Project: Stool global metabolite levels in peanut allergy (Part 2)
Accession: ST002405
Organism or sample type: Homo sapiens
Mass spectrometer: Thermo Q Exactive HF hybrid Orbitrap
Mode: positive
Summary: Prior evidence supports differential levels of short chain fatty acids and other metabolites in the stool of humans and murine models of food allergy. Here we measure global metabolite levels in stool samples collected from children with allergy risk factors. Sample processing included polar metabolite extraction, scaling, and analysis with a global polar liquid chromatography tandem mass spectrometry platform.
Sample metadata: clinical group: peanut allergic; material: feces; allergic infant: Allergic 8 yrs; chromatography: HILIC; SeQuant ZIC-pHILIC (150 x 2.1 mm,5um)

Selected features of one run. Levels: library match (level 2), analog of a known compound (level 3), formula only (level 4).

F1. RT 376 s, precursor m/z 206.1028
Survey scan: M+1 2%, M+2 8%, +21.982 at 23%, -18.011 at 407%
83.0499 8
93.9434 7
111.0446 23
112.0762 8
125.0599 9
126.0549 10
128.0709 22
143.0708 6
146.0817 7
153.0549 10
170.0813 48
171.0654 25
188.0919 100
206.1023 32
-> Ion C8H16NO5+, likely [M+H]+ of C8H15NO5; structure open.
Chance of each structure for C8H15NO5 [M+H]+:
- 0.15 2-(Acetylamino)-2,6-Dideoxy-Alpha-Galactopyranose, CC(=O)NC1C(O)OC(C)C(O)C1O
- 0.85 other
Peak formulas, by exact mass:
- 83.0499 C5H7O+
- 111.0446 C6H7O2+ (loss of C2H9NO3)
- 112.0762 C6H10NO+ (loss of C2H6O4)
- 125.0599 C7H9O2+ (loss of CH7NO3)
- 126.0549 C6H8NO2+ (loss of C2H8O3)
- 128.0709 C6H10NO2+ (loss of C2H6O3)
- 143.0708 C7H11O3+ (loss of CH5NO2)
- 146.0817 C6H12NO3+ (loss of C2H4O2)
- 153.0549 C8H9O3+ (loss of 2 H2O + NH3)
- 170.0813 C8H12NO3+ (loss of 2 H2O)
- 171.0654 C8H11O4+ (loss of H2O + NH3)
- 188.0919 C8H14NO4+ (loss of H2O)
- 206.1023 C8H16NO5+ (precursor)

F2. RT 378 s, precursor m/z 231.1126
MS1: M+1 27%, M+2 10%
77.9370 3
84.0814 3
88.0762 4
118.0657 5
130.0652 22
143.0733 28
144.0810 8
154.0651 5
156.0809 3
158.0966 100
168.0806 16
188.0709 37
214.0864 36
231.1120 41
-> Tetrahydroharman-3-carboxylic acid, C13H14N2O2, [M+H]+, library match (level 2). SMILES CC1NC(C(=O)O)Cc2c1[nH]c1ccccc21.
Peak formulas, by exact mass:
- 118.0657 C8H8N+
- 130.0652 C9H8N+ indolylmethyl (quinolinium)
- 143.0733 C10H9N+•
- 144.0810 C10H10N+ (loss of C3H5NO2)
- 154.0651 C11H8N+ (loss of C2H7NO2)
- 156.0809 C11H10N+ (loss of C2H5NO2)
- 158.0966 C11H12N+ (loss of C2H3NO2)
- 168.0806 C12H10N+ (loss of CH5NO2)
- 188.0709 C11H10NO2+ (loss of C2H5N)
- 214.0864 C13H12NO2+ (loss of NH3)
- 231.1120 C13H15N2O2+ (precursor)

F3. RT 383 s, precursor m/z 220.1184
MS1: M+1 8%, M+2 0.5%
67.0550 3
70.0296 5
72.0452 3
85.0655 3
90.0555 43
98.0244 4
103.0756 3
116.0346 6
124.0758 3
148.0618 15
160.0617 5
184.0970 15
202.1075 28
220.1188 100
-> Neutral formula C9H17NO5 ([M+H]+); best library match pantothenic acid, SMILES CC(C)(CO)C(O)C(=O)NCCC(=O)O.
Peak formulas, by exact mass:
- 67.0550 C5H7+
- 70.0296 C3H4NO+
- 72.0452 C3H6NO+
- 85.0655 C5H9O+
- 90.0555 C3H8NO2+
- 98.0244 C4H4NO2+
- 103.0756 C5H11O2+ from *C(O)C(C)(C)CO
- 116.0346 C4H6NO3+ from *C(=O)NCCC(=O)O
- 124.0758 C7H10NO+ (loss of C2H8O4)
- 184.0970 C9H14NO3+ (loss of 2 H2O)
- 202.1075 C9H16NO4+ (loss of H2O)
- 220.1188 C9H18NO5+ (precursor)

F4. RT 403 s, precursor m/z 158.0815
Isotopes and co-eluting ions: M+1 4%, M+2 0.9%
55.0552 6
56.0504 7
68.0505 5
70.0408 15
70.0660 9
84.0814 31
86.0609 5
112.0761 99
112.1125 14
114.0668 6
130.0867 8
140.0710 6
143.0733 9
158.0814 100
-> Ion formula C7H12NO3+; adduct and structure open.
Peak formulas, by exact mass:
- 55.0552 C4H7+
- 56.0504 C3H6N+
- 68.0505 C4H6N+ (loss of C3H6O3)
- 70.0660 C4H8N+ (loss of C3H4O3)
- 84.0814 C5H10N+ (loss of C2H2O3)
- 86.0609 C4H8NO+ (loss of C3H4O2)
- 112.0761 C6H10NO+ (loss of CH2O2)
- 130.0867 C6H12NO2+ (loss of CO)
- 140.0710 C7H10NO2+ (loss of H2O)
- 158.0814 C7H12NO3+ (precursor)

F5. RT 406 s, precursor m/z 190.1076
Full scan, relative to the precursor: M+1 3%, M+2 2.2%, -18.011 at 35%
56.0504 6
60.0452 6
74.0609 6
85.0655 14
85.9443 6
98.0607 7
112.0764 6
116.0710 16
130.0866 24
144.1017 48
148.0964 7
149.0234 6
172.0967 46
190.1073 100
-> Ion formula C8H16NO4+; adduct and structure open.
Peak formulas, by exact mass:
- 56.0504 C3H6N+
- 60.0452 C2H6NO+
- 74.0609 C3H8NO+
- 85.0655 C5H9O+
- 98.0607 C5H8NO+ (loss of C3H8O3)
- 112.0764 C6H10NO+ (loss of C2H6O3)
- 116.0710 C5H10NO2+ (loss of C3H6O2)
- 130.0866 C6H12NO2+ (loss of C2H4O2)
- 144.1017 C7H14NO2+ (loss of CH2O2)
- 148.0964 C6H14NO3+ (loss of C2H2O)
- 172.0967 C8H14NO3+ (loss of H2O)
- 190.1073 C8H16NO4+ (precursor)

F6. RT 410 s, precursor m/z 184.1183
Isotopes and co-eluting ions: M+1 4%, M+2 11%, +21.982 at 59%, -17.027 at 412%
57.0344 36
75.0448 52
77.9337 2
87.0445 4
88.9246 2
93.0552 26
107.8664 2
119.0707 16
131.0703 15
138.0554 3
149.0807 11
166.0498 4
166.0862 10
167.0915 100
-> Ion C6H18NO5+, likely [M+NH4]+ of C6H14O5; structure open.
Chance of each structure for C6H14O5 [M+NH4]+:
- 0.48 Diglycerol, OCC(O)COCC(O)CO
- 0.52 other
Peak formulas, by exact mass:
- 57.0344 C3H5O+
- 75.0448 C3H7O2+
- 93.0552 C3H9O3+ (loss of C3H9NO2)
- 119.0707 C5H11O3+ (loss of CH7NO2)
- 131.0703 C6H11O3+ (loss of 2 H2O + NH3)
- 149.0807 C6H13O4+ (loss of H2O + NH3)
- 167.0915 C6H15O5+ (loss of NH3)

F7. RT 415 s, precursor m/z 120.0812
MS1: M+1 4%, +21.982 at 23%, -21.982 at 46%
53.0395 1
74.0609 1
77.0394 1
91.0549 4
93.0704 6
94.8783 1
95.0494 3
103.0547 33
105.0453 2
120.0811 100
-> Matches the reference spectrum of Phenylethanolamine. Formula C8H11NO, ion [M+H-H2O]+, structure NCC(O)c1ccccc1.
Peak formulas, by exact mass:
- 53.0395 C4H5+ (loss of C4H5N)
- 91.0549 C7H7+ benzyl/tropylium
- 93.0704 C7H9+ (loss of HCN)
- 103.0547 C8H7+ (loss of NH3)
- 120.0811 C8H10N+ (precursor)

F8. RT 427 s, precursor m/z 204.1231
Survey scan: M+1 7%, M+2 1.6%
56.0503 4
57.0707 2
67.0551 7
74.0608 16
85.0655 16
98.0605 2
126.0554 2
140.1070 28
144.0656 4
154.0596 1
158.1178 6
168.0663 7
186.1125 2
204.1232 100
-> Ion formula C9H18NO4+; adduct and structure open.
Peak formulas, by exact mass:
- 56.0503 C3H6N+
- 57.0707 C4H9+
- 67.0551 C5H7+
- 74.0608 C3H8NO+
- 85.0655 C5H9O+
- 98.0605 C5H8NO+
- 126.0554 C6H8NO2+ (loss of C3H10O2)
- 140.1070 C8H14NO+ (loss of CH2O2 + H2O)
- 144.0656 C6H10NO3+ (loss of C3H8O)
- 158.1178 C8H16NO2+ (loss of CH2O2)
- 186.1125 C9H16NO3+ (loss of H2O)
- 204.1232 C9H18NO4+ (precursor)

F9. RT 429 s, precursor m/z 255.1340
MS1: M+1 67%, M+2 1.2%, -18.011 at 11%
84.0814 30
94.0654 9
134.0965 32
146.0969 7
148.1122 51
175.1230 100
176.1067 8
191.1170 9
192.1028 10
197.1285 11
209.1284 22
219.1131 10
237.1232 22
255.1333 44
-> Unknown.

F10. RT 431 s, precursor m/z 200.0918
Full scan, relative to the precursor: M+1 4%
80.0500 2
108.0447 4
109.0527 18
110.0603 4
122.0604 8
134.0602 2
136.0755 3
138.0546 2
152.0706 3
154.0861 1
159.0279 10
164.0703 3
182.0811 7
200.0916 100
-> Ion C9H14NO4+, likely [M+H]+ of C9H13NO4; structure open.
Peak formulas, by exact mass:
- 80.0500 C5H6N+
- 108.0447 C6H6NO+ (loss of C3H8O3)
- 109.0527 C6H7NO+•
- 110.0603 C6H8NO+ (loss of C3H6O3)
- 122.0604 C7H8NO+ (loss of C2H6O3)
- 134.0602 C8H8NO+ (loss of CH6O3)
- 136.0755 C8H10NO+ (loss of CH2O2 + H2O)
- 138.0546 C7H8NO2+ (loss of C2H6O2)
- 152.0706 C8H10NO2+ (loss of CH4O2)
- 154.0861 C8H12NO2+ (loss of CH2O2)
- 164.0703 C9H10NO2+ (loss of 2 H2O)
- 182.0811 C9H12NO3+ (loss of H2O)
- 200.0916 C9H14NO4+ (precursor)

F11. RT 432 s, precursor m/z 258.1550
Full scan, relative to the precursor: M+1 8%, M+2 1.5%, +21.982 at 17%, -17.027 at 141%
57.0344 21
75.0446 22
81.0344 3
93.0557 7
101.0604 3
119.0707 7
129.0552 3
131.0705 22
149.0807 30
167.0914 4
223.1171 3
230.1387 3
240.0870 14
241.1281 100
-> Ion C9H24NO7+, likely [M+NH4]+ of C9H20O7; structure open.
Chance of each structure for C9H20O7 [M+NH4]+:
- 0.30 OCC(O)COCC(O)COCC(O)CO
- 0.04 OCC(O)COCC(CO)OCC(O)CO
- 0.66 other
Peak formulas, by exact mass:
- 57.0344 C3H5O+
- 75.0446 C3H7O2+
- 93.0557 C3H9O3+
- 119.0707 C5H11O3+
- 131.0705 C6H11O3+
- 149.0807 C6H13O4+
- 241.1281 C9H21O7+ (loss of NH3)

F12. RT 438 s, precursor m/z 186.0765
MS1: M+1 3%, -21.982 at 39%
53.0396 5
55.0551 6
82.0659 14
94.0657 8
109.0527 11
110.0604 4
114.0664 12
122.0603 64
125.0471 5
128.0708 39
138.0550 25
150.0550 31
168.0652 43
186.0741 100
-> Unknown.

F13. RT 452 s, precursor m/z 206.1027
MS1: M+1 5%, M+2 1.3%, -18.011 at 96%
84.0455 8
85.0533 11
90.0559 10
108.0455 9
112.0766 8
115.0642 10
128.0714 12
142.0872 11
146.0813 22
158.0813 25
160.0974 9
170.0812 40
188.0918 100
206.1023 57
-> Ion C8H16NO5+, likely [M+H]+ of C8H15NO5; structure open.
Chance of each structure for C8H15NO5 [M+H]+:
- 0.46 CC(C(O)O)N1CC(O)CC1C(=O)O
- 0.04 1-Deoxy-N-acetylglucosamine, CC(=O)NC1COC(CO)C(O)C1O
- 0.50 other
Peak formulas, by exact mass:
- 84.0455 C4H6NO+
- 90.0559 C3H8NO2+
- 108.0455 C6H6NO+ (loss of C2H10O4)
- 112.0766 C6H10NO+ (loss of C2H6O4)
- 128.0714 C6H10NO2+ (loss of C2H6O3)
- 142.0872 C7H12NO2+ (loss of CH2O2 + H2O)
- 146.0813 C6H12NO3+ (loss of C2H4O2)
- 158.0813 C7H12NO3+ (loss of CH4O2)
- 160.0974 C7H14NO3+ (loss of CH2O2)
- 170.0812 C8H12NO3+ (loss of 2 H2O)
- 188.0918 C8H14NO4+ (loss of H2O)
- 206.1023 C8H16NO5+ (precursor)

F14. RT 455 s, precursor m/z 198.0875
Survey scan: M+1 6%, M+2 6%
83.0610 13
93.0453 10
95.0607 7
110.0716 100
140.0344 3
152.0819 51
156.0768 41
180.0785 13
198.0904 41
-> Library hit: N-Acetylhistidine; C8H11N3O3; [M+H]+; CC(=O)NC(Cc1cnc[nH]1)C(=O)O.
Peak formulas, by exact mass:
- 83.0610 C4H7N2+ from *Cc1cnc[nH]1
- 93.0453 C5H5N2+
- 95.0607 C5H7N2+
- 110.0716 C5H8N3+ histidine immonium
- 152.0819 C7H10N3O+ (loss of CH2O2)
- 156.0768 C6H10N3O2+ (loss of C2H2O)

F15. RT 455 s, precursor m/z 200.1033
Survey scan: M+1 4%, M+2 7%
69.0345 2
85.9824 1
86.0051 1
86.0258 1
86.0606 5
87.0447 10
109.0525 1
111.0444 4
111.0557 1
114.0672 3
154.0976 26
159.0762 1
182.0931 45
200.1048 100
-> Ion C8H14N3O3+, likely [M+H]+ of C8H13N3O3; structure open. Class: Carboxylic acids and derivatives.
Chance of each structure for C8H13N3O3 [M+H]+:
- 0.19 4-(2-imino-3-methyl-5-oxoimidazolidin-1-yl)butanoic acid, CN1CC(=O)N(CCCC(=O)O)C1=N
- 0.03 CN1CC(=O)NC1=NCCCC(=O)O (in silico)
- 0.78 other
Peak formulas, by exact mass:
- 86.0606 C4H8NO+
- 87.0447 C4H7O2+
- 111.0444 C6H7O2+ (loss of C2H7N3O)
- 114.0672 C4H8N3O+ (loss of C4H6O2)
- 154.0976 C7H12N3O+ (loss of CH2O2)
- 182.0931 C8H12N3O2+ (loss of H2O)
- 200.1048 C8H14N3O3+ (precursor)

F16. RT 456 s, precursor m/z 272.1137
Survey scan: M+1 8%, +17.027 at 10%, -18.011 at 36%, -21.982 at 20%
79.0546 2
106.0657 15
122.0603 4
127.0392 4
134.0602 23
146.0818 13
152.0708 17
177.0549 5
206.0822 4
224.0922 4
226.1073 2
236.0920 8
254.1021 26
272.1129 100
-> Best ion formula, uncertain: C12H18NO6+.
Peak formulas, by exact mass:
- 79.0546 C6H7+
- 106.0657 C7H8N+
- 122.0603 C7H8NO+
- 127.0392 C6H7O3+
- 134.0602 C8H8NO+
- 146.0818 C6H12NO3+
- 152.0708 C8H10NO2+
- 177.0549 C10H9O3+ (loss of C2H9NO3)
- 206.0822 C11H12NO3+ (loss of CH6O3)
- 224.0922 C11H14NO4+ (loss of CH4O2)
- 226.1073 C11H16NO4+ (loss of CH2O2)
- 236.0920 C12H14NO4+ (loss of 2 H2O)
- 254.1021 C12H16NO5+ (loss of H2O)
- 272.1129 C12H18NO6+ (precursor)

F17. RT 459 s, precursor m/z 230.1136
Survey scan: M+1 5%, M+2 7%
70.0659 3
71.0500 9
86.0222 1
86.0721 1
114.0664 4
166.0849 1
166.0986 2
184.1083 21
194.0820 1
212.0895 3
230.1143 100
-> Ion C9H16N3O4+, likely [M+H]+ of C9H15N3O4; structure open. Class: Carboxylic acids and derivatives.
Peak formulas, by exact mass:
- 70.0659 C4H8N+
- 71.0500 C4H7O+
- 114.0664 C4H8N3O+
- 166.0986 C8H12N3O+ (loss of CH2O2 + H2O)
- 184.1083 C8H14N3O2+ (loss of CH2O2)
- 230.1143 C9H16N3O4+ (precursor)

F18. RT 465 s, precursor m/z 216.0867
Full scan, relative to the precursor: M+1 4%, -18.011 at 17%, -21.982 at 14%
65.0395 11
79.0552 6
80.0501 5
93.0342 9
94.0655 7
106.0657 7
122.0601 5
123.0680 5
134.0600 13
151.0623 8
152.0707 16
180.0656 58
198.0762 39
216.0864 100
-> Ion C9H14NO5+, likely [M+H]+ of C9H13NO5; structure open.
Chance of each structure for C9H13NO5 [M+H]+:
- 0.13 2,4,5,6-tetrakis(hydroxymethyl)pyridin-3-ol, OCc1nc(CO)c(CO)c(CO)c1O
- 0.09 OCc1cnc(CO)c(O)c1C(O)CO (in silico)
- 0.05 Cc1ncc(CO)c(C(O)C(O)O)c1O (in silico)
- 0.73 other
Peak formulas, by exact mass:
- 65.0395 C5H5+
- 79.0552 C6H7+
- 80.0501 C5H6N+
- 93.0342 C6H5O+
- 94.0655 C6H8N+
- 106.0657 C7H8N+
- 122.0601 C7H8NO+ (loss of C2H6O4)
- 134.0600 C8H8NO+ (loss of CH6O4)
- 151.0623 C8H9NO2+•
- 152.0707 C8H10NO2+ (loss of CH2O2 + H2O)
- 180.0656 C9H10NO3+ (loss of 2 H2O)
- 198.0762 C9H12NO4+ (loss of H2O)
- 216.0864 C9H14NO5+ (precursor)

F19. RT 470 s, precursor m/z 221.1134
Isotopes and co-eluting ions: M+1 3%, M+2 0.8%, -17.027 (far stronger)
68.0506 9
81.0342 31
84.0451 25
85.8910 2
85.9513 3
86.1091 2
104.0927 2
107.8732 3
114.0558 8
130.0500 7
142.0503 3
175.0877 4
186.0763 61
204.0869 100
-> Ion formula C8H17N2O5+; adduct and structure open.
Peak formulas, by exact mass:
- 68.0506 C4H6N+
- 81.0342 C5H5O+
- 84.0451 C4H6NO+
- 114.0558 C5H8NO2+
- 130.0500 C5H8NO3+ (loss of C3H9NO2)
- 186.0763 C8H12NO4+ (loss of H2O + NH3)
- 204.0869 C8H14NO5+ (loss of NH3)

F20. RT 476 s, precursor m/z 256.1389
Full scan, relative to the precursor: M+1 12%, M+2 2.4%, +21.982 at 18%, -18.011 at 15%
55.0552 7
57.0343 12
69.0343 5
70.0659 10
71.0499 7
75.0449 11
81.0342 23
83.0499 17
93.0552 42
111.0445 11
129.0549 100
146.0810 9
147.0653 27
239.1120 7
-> Ion C9H22NO7+, likely [M+NH4]+ of C9H18O7; structure open.
Peak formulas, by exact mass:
- 55.0552 C4H7+
- 57.0343 C3H5O+
- 69.0343 C4H5O+
- 71.0499 C4H7O+
- 75.0449 C3H7O2+
- 81.0342 C5H5O+
- 83.0499 C5H7O+
- 93.0552 C3H9O3+
- 111.0445 C6H7O2+
- 129.0549 C6H9O3+
- 147.0653 C6H11O4+

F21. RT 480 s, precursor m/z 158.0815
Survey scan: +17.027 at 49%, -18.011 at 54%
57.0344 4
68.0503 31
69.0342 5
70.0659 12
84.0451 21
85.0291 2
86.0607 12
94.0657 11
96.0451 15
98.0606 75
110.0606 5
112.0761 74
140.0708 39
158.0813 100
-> Best ion formula, uncertain: C7H12NO3+. Another ion of the same compound would help confirm this.
Peak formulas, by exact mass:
- 57.0344 C3H5O+
- 68.0503 C4H6N+ (loss of C3H6O3)
- 69.0342 C4H5O+ (loss of C3H7NO2)
- 70.0659 C4H8N+ (loss of C3H4O3)
- 84.0451 C4H6NO+ (loss of C3H6O2)
- 86.0607 C4H8NO+ (loss of C3H4O2)
- 94.0657 C6H8N+ (loss of CH2O2 + H2O)
- 96.0451 C5H6NO+ (loss of C2H6O2)
- 98.0606 C5H8NO+ (loss of C2H4O2)
- 110.0606 C6H8NO+ (loss of CH4O2)
- 112.0761 C6H10NO+ (loss of CH2O2)
- 140.0708 C7H10NO2+ (loss of H2O)
- 158.0813 C7H12NO3+ (precursor)

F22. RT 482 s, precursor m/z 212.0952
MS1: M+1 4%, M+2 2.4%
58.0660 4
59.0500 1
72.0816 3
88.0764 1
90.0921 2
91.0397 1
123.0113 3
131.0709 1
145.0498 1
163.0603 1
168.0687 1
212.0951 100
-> Ion formula C7H18NO4S+; adduct and structure open.
Chance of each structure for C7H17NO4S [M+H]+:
- 0.30 C[N+](C)(CCO)CCCS(=O)(=O)[O-]
- 0.70 other
Peak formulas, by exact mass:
- 58.0660 C3H8N+
- 59.0500 C3H7O+
- 72.0816 C4H10N+
- 88.0764 C4H10NO+
- 90.0921 C4H12NO+
- 91.0397 C3H7O3+
- 123.0113 C3H7O3S+ (loss of C4H11NO)
- 131.0709 C6H11O3+ (loss of CH7NOS)
- 168.0687 C5H14NO3S+ (loss of C2H4O)
- 212.0951 C7H18NO4S+ (precursor)

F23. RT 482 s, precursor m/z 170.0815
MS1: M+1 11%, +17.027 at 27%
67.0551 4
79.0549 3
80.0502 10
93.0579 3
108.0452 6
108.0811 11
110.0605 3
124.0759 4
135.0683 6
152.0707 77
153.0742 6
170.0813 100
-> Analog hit: 5-acetyl-2,6-dimethyl-2,3-dihydro-1H-pyridin-4-one | CC(=O)C1=C(C)NC(C)CC1=O | [M+H]+ | delta +1.9793 | +O -CH2. Ion C8H12NO3+, neutral C8H11NO3. Treat the relationship as a lead only.
Peak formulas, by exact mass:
- 79.0549 C6H7+ (loss of C2H5NO3)
- 80.0502 C5H6N+ (loss of C3H6O3)
- 108.0452 C6H6NO+ (loss of C2H6O2)
- 108.0811 C7H10N+ (loss of CH2O3)
- 110.0605 C6H8NO+ (loss of C2H4O2)
- 124.0759 C7H10NO+ (loss of CH2O2)
- 152.0707 C8H10NO2+ (loss of H2O)
- 170.0813 C8H12NO3+ (precursor)

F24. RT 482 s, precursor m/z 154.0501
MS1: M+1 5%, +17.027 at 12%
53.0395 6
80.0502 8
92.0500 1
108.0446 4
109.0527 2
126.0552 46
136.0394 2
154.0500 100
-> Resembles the [M+H]+ spectrum of Isonicotinic acid (O=C(O)c1ccncc1, m/z 124.0393); the precursor differs by +CH2O. That gives C7H7NO3 ([M+H]+). The scaffold is a hypothesis.
Peak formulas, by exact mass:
- 53.0395 C4H5+
- 80.0502 C5H6N+ (loss of C2H2O3)
- 108.0446 C6H6NO+ (loss of CH2O2)
- 126.0552 C6H8NO2+ (loss of CO)
- 154.0500 C7H8NO3+ (precursor)

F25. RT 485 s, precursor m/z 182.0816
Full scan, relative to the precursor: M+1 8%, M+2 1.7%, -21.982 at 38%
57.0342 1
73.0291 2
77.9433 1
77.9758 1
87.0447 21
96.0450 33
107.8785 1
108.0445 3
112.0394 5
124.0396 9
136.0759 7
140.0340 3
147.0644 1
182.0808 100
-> Ion formula C9H12NO3+; adduct and structure open.
Peak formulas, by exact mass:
- 73.0291 C3H5O2+
- 87.0447 C4H7O2+ (loss of C5H5NO)
- 96.0450 C5H6NO+ (loss of C4H6O2)
- 108.0445 C6H6NO+ (loss of C3H6O2)
- 112.0394 C5H6NO2+ (loss of C4H6O)
- 124.0396 C6H6NO2+ (loss of C3H6O)
- 136.0759 C8H10NO+ (loss of CH2O2)
- 140.0340 C6H6NO3+ (loss of C3H6)
- 182.0808 C9H12NO3+ (precursor)

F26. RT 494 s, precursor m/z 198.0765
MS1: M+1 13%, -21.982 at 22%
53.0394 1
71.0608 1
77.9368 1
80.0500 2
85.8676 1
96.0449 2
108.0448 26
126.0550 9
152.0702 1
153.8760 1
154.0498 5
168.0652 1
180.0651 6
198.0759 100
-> Ion formula C9H12NO4+; adduct and structure open.
Chance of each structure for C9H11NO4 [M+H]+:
- 0.07 2-hydroxyethyl 5-amino-2-hydroxybenzoate, Nc1ccc(O)c(C(=O)OCCO)c1
- 0.03 alapyridaine, CC(C(=O)[O-])[n+]1cc(O)ccc1CO
- 0.90 other
Peak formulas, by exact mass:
- 53.0394 C4H5+
- 80.0500 C5H6N+
- 96.0449 C5H6NO+
- 108.0448 C6H6NO+ (loss of C3H6O3)
- 126.0550 C6H8NO2+ (loss of C3H4O2)
- 152.0702 C8H10NO2+ (loss of CH2O2)
- 154.0498 C7H8NO3+ (loss of C2H4O)
- 180.0651 C9H10NO3+ (loss of H2O)
- 198.0759 C9H12NO4+ (precursor)

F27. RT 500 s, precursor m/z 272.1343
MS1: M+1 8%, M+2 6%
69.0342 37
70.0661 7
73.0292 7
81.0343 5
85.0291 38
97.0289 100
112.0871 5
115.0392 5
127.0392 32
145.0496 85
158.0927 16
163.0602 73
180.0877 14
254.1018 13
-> Ion C9H22NO8+, likely [M+NH4]+ of C9H18O8; structure open.
Chance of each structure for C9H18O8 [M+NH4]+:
- 0.23 OCC(O)COC1OC(CO)C(O)C(O)C1O
- 0.16 2-(alpha-galactosyl)glycerol, OCC(CO)OC1OC(CO)C(O)C(O)C1O
- 0.05 [(2R,3R,4R,5S)-1,2,3,4,5,6-hexahydroxyhexyl] propanoate, CCC(=O)OC(O)C(O)C(O)C(O)C(O)CO
- 0.03 1-O-glyceryl beta-galactofuranoside, OCC(O)COC1OC(C(O)CO)C(O)C1O
- 0.53 other
Peak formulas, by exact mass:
- 69.0342 C4H5O+
- 73.0292 C3H5O2+
- 81.0343 C5H5O+
- 85.0291 C4H5O2+
- 97.0289 C5H5O2+
- 115.0392 C5H7O3+
- 127.0392 C6H7O3+
- 145.0496 C6H9O4+
- 163.0602 C6H11O5+
- 180.0877 C6H14NO5+ (loss of C3H8O3)

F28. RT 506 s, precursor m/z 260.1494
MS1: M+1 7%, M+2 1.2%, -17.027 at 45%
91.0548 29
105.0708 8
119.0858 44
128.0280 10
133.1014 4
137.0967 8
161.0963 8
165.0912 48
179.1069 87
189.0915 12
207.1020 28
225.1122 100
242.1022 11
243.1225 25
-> Ion formula C12H22NO5+; adduct and structure open.
Peak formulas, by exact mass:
- 91.0548 C7H7+
- 105.0708 C8H9+
- 119.0858 C9H11+
- 137.0967 C9H13O+
- 161.0963 C11H13O+ (loss of CH9NO4)
- 165.0912 C10H13O2+ (loss of C2H9NO3)
- 179.1069 C11H15O2+ (loss of CH7NO3)
- 189.0915 C12H13O2+ (loss of H9NO3)
- 207.1020 C12H15O3+ (loss of 2 H2O + NH3)
- 225.1122 C12H17O4+ (loss of H2O + NH3)
- 243.1225 C12H19O5+ (loss of NH3)

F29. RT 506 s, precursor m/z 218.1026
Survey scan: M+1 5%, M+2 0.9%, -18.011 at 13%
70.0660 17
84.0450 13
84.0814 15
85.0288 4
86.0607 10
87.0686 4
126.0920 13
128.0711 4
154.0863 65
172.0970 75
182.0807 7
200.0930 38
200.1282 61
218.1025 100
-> Ion C9H16NO5+, likely [M+H]+ of C9H15NO5; structure open.
Peak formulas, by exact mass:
- 70.0660 C4H8N+
- 84.0450 C4H6NO+
- 84.0814 C5H10N+
- 85.0288 C4H5O2+
- 86.0607 C4H8NO+
- 126.0920 C7H12NO+ (loss of C2H4O4)
- 128.0711 C6H10NO2+ (loss of C3H6O3)
- 154.0863 C8H12NO2+ (loss of CH2O2 + H2O)
- 172.0970 C8H14NO3+ (loss of CH2O2)
- 182.0807 C9H12NO3+ (loss of 2 H2O)
- 200.0930 C9H14NO4+ (loss of H2O)
- 218.1025 C9H16NO5+ (precursor)

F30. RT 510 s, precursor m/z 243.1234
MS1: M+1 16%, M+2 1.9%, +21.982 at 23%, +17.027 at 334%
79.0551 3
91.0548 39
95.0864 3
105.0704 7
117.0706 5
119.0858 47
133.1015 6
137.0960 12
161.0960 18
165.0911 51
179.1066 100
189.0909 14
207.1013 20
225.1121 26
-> Ion C12H19O5+, likely [M+H]+ of C12H18O5; structure open.
Peak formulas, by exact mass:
- 91.0548 C7H7+
- 105.0704 C8H9+
- 117.0706 C9H9+
- 119.0858 C9H11+
- 133.1015 C10H13+
- 137.0960 C9H13O+
- 161.0960 C11H13O+ (loss of CH6O4)
- 165.0911 C10H13O2+ (loss of C2H6O3)
- 179.1066 C11H15O2+ (loss of CH2O2 + H2O)
- 189.0909 C12H13O2+ (loss of 3 H2O)
- 207.1013 C12H15O3+ (loss of 2 H2O)
- 225.1121 C12H17O4+ (loss of H2O)

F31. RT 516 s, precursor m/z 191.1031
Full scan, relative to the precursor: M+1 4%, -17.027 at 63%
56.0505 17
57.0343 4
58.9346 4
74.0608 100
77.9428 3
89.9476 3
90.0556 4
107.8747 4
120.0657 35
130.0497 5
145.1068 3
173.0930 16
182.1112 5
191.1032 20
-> Ion C7H15N2O4+, likely [M+H]+ of C7H14N2O4; structure open.
Chance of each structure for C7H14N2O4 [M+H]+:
- 0.10 alanyl-threonine, CC(N)C(=O)NC(C(=O)O)C(C)O
- 0.08 H-thr-ala-oh, CC(NC(=O)C(N)C(C)O)C(=O)O
- 0.82 other
Peak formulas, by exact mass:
- 56.0505 C3H6N+
- 74.0608 C3H8NO+
- 90.0556 C3H8NO2+
- 120.0657 C4H10NO3+ (loss of C3H5NO)
- 130.0497 C5H8NO3+ (loss of C2H7NO)
- 173.0930 C7H13N2O3+ (loss of H2O)
- 191.1032 C7H15N2O4+ (precursor)

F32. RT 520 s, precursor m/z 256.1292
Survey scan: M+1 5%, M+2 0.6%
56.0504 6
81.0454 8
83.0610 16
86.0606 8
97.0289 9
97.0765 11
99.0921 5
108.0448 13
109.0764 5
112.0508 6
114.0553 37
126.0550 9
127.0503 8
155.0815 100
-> No confident match or formula.

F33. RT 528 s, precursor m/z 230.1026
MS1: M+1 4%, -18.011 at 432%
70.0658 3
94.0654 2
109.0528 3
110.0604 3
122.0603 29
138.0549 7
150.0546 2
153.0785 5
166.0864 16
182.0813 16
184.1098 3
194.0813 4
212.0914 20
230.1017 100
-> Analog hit: a known compound | OCC(O)CNc1ccc(O)cc1 | [M+H]+ | delta +46.0055 | +CH2O2. Formula C10H15NO5, [M+H]+. Treat the relationship as a lead only.
Peak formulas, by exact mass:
- 109.0528 C6H7NO+•
- 110.0604 C6H8NO+
- 122.0603 C7H8NO+
- 138.0549 C7H8NO2+ (loss of C3H8O3)
- 166.0864 C9H12NO2+ (loss of CH2O2 + H2O)
- 182.0813 C9H12NO3+ (loss of CH4O2)
- 194.0813 C10H12NO3+ (loss of 2 H2O)
- 212.0914 C10H14NO4+ (loss of H2O)
- 230.1017 C10H16NO5+ (precursor)
